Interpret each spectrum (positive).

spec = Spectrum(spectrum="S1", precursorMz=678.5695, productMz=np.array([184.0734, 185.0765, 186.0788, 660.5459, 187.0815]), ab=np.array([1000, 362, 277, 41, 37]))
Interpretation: No confident match or formula. Elutes at 5.1 min.

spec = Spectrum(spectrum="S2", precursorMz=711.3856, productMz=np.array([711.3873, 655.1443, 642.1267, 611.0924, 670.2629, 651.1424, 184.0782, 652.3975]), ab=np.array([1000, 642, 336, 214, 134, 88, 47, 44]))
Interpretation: Unknown. Elutes at 4.6 min.

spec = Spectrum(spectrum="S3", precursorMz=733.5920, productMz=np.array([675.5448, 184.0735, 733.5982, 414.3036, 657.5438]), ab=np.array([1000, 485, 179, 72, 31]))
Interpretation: No confident match or formula. Elutes at 5.1 min.

spec = Spectrum(spectrum="S4", precursorMz=610.4298, chargeState="1+", productMz=np.array([610.4298, 417.3737, 151.0749, 557.3873, 482.3770, 416.2068, 175.0752, 608.5013, 416.2245, 441.3682, 141.0210, 593.4127]), ab=np.array([1000, 876, 432, 267, 125, 81, 67, 45, 44, 37, 30, 29]), assignment=["C34H60NO8+ precursor", "C28H49O2+", "C9H11O2+", "C34H53O6+ (loss of 2 H2O + NH3)", "C32H50O3+•", "", "C11H11O2+", "", "", "", "", ""])
Interpretation: C34H60NO8+; most likely C34H56O8 as [M+NH4]+. No structure assigned. Confidence 0.99. Elutes at 3.0 min.
Candidates for C34H56O8 [M+NH4]+, with the chance of each: Cc1c(OC2OC(C(=O)O)C(O)C(O)C2O)cc2c(c1C)OC(C)(CCCC(C)CCCC(C)CCCC(C)C)CC2 (in silico) (19%); something else (81%)

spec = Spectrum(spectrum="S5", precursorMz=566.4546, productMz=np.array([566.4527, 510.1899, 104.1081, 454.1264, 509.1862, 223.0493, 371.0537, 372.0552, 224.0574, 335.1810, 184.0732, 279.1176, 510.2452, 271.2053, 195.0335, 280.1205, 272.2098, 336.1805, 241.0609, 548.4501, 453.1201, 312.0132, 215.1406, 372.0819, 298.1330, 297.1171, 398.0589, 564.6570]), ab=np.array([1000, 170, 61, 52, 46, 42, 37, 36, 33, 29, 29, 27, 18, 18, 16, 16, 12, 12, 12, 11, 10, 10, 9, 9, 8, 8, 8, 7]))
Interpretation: No confident match or formula. Elutes at 4.7 min.

spec = Spectrum(spectrum="S6", precursorMz=621.3094, chargeState="1+", productMz=np.array([621.3104, 509.1852, 565.2485, 453.1239, 223.0519, 279.1155, 335.1777, 271.2059, 433.1541, 397.0605, 215.1434, 427.0163, 603.0334]), ab=np.array([1000, 283, 188, 89, 63, 61, 54, 39, 23, 17, 16, 10, 9]), assignment=["C33H51O7P2+ precursor", "C25H35O7P2+", "C29H43O7P2+ (loss of C4H8)", "C21H27O7P2+", "C11H12O3P+", "", "C19H28O3P+", "C19H27O+", "C19H31O7P2+", "C17H19O7P2+", "C15H19O+", "", ""])
Interpretation: C33H51O7P2+; most likely C33H50O7P2 as [M+H]+. No structure assigned. Confidence 0.94. Elutes at 4.8 min.
Candidates for C33H50O7P2 [M+H]+, with the chance of each: CC(C)(C)c1ccc(OP2OCC3(CO2)COP(=O)(Oc2ccc(C(C)(C)C)cc2C(C)(C)C)OC3)c(C(C)(C)C)c1 (30%); CC(C)(C)c1ccc(OP2(=O)OCC3(CO2)COP(=O)(c2ccc(C(C)(C)C)cc2C(C)(C)C)OC3)c(C(C)(C)C)c1 (in silico) (4%); something else (66%)

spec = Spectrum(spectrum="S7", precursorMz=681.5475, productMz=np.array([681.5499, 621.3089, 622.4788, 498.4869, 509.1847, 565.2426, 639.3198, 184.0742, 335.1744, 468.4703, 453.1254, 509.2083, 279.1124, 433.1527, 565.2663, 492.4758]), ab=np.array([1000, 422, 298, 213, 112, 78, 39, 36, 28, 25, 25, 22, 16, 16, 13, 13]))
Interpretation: Unassigned. Elutes at 5.1 min.

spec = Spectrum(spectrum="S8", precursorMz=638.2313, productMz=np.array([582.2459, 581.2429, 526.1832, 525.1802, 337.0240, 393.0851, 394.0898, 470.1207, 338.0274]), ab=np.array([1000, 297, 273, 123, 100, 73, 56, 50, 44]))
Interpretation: No annotation. Elutes at 2.7 min.

spec = Spectrum(spectrum="S9", precursorMz=538.3852, chargeState="1+", productMz=np.array([538.3889, 184.0740, 520.3780, 207.0358, 104.1059, 265.0196, 482.1583]), ab=np.array([1000, 250, 167, 88, 87, 60, 54]), assignment=["C27H57NO7P+ precursor", "C5H15NO4P+", "C27H55NO6P+ (loss of H2O)", "", "", "", ""])
Interpretation: Level 3: LPC 19:0 | C27H56NO7P | [M+H]+. Elutes at 2.9 min.

spec = Spectrum(spectrum="S10", precursorMz=524.3712, chargeState="1+", productMz=np.array([524.3725, 184.0736, 506.3612, 104.1086, 124.9999, 341.3081, 86.0986, 522.7077]), ab=np.array([1000, 493, 189, 108, 40, 30, 27, 17]), assignment=["C26H55NO7P+ precursor", "C5H15NO4P+", "C26H53NO6P+ (loss of H2O)", "", "C2H6O4P+", "", "", ""])
Interpretation: Lipid LPC 18:0 (C26H54NO7P, [M+H]+), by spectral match. Elutes at 2.3 min.

spec = Spectrum(spectrum="S11", precursorMz=695.5080, chargeState="1+", productMz=np.array([695.5082, 636.4367, 512.4435, 580.5383, 146.9825]), ab=np.array([1000, 323, 252, 34, 11]), assignment=["C37H73N2NaO6P+ precursor", "C34H64NNaO6P+ (loss of C3H9N)", "C32H59NNaO2+", "", ""])
Interpretation: [M+Na]+ of SM 32:2;O2, C37H73N2O6P. Confidence 0.96. Elutes at 4.5 min.

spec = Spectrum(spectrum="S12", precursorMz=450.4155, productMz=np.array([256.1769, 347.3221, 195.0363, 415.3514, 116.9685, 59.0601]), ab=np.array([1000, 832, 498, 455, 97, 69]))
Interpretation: No annotation. Elutes at 3.8 min.

spec = Spectrum(spectrum="S13", precursorMz=576.4995, chargeState="1+", productMz=np.array([559.4734, 576.4962, 279.2317, 541.4631, 558.4615, 137.1313, 81.0699, 523.4459, 417.3881]), ab=np.array([1000, 540, 510, 123, 58, 47, 41, 39, 35]), assignment=["C36H63O4+ (loss of NH3)", "C36H66NO4+ precursor", "C18H31O2+", "C36H61O3+ (loss of H2O + NH3)", "", "", "C6H9+", "", ""])
Interpretation: C36H66NO4+; most likely C36H62O4 as [M+NH4]+. No structure assigned. Confidence 0.96. Elutes at 4.1 min.

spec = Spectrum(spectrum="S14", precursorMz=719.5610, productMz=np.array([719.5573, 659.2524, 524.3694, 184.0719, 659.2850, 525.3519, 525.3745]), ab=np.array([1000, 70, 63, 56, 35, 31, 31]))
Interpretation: Not annotated. Elutes at 3.2 min.

spec = Spectrum(spectrum="S15", precursorMz=661.5278, chargeState="1+", productMz=np.array([661.5261, 184.0735]), ab=np.array([1000, 861]), assignment=["C36H74N2O6P+ precursor", "C5H15NO4P+"])
Interpretation: Fragments are those of a sphingomyelin. Mass fits SM 31:1;O2, C36H73N2O6P, as [M+H]+. Elutes at 4.7 min.

spec = Spectrum(spectrum="S16", precursorMz=692.5226, chargeState="1+", productMz=np.array([184.0728, 185.0766, 186.0774, 125.0005, 674.5620, 690.3393]), ab=np.array([1000, 379, 308, 54, 51, 43]), assignment=["C5H15NO4P+", "", "", "C2H6O4P+", "", ""])
Interpretation: phosphatidylcholine; PC 29:0; C37H74NO8P; [M+H]+. Sum composition; the individual chains are not resolved. Elutes at 5.4 min.

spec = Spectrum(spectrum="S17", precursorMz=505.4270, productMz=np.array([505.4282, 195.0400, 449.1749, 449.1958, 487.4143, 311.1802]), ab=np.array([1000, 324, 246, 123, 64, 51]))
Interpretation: Unknown. Elutes at 3.1 min.

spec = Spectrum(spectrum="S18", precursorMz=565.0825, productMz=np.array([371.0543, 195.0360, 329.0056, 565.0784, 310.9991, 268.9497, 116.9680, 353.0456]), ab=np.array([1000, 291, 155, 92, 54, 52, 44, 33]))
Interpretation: No confident match or formula. Elutes at 2.8 min.

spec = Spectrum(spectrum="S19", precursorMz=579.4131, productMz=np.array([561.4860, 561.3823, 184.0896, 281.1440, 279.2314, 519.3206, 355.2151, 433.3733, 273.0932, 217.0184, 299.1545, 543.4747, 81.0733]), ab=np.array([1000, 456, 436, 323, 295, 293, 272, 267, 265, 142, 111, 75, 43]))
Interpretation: No confident match or formula. Elutes at 2.3 min.

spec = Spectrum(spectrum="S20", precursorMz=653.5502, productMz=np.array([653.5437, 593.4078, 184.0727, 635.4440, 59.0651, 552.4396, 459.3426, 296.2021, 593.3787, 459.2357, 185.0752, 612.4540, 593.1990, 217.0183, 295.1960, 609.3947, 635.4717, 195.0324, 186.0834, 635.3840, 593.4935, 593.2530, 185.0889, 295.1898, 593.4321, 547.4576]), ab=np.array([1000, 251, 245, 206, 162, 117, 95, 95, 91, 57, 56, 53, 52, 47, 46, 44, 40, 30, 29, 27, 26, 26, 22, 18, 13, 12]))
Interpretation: Unknown. Elutes at 2.2 min.

spec = Spectrum(spectrum="S21", precursorMz=697.5261, chargeState="1+", productMz=np.array([697.5244, 638.4507, 514.4590, 146.9820]), ab=np.array([1000, 394, 270, 13]), assignment=["C37H75N2NaO6P+ precursor", "C34H66NNaO6P+ (loss of C3H9N)", "C32H61NNaO2+", ""])
Interpretation: [M+Na]+ of SM 32:1;O2, C37H75N2O6P. Confidence 0.97. Elutes at 5.1 min.

spec = Spectrum(spectrum="S22", precursorMz=624.4479, chargeState="1+", productMz=np.array([431.3892, 624.4468, 165.0914, 607.4165]), ab=np.array([1000, 453, 402, 91]), assignment=["C29H51O2+", "C35H62NO8+ precursor", "C10H13O2+", ""])
Interpretation: C35H62NO8+; most likely C35H58O8 as [M+NH4]+. No structure assigned. Confidence 1.00. Elutes at 3.2 min.
Candidates for C35H58O8 [M+NH4]+, with the chance of each: Cc1c(C)c2c(c(C)c1OC1OC(C(=O)O)C(O)C(O)C1O)CCC(C)(CCCC(C)CCCC(C)CCCC(C)C)O2 (in silico) (23%); something else (77%)

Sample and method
Source: Homo sapiens
Study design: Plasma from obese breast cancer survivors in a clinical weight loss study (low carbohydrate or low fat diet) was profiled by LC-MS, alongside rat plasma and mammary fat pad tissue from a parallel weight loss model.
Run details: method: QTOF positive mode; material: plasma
Project: Metabolomics Workbench ST000661 - GNPS - CHOICE clinical weight loss study
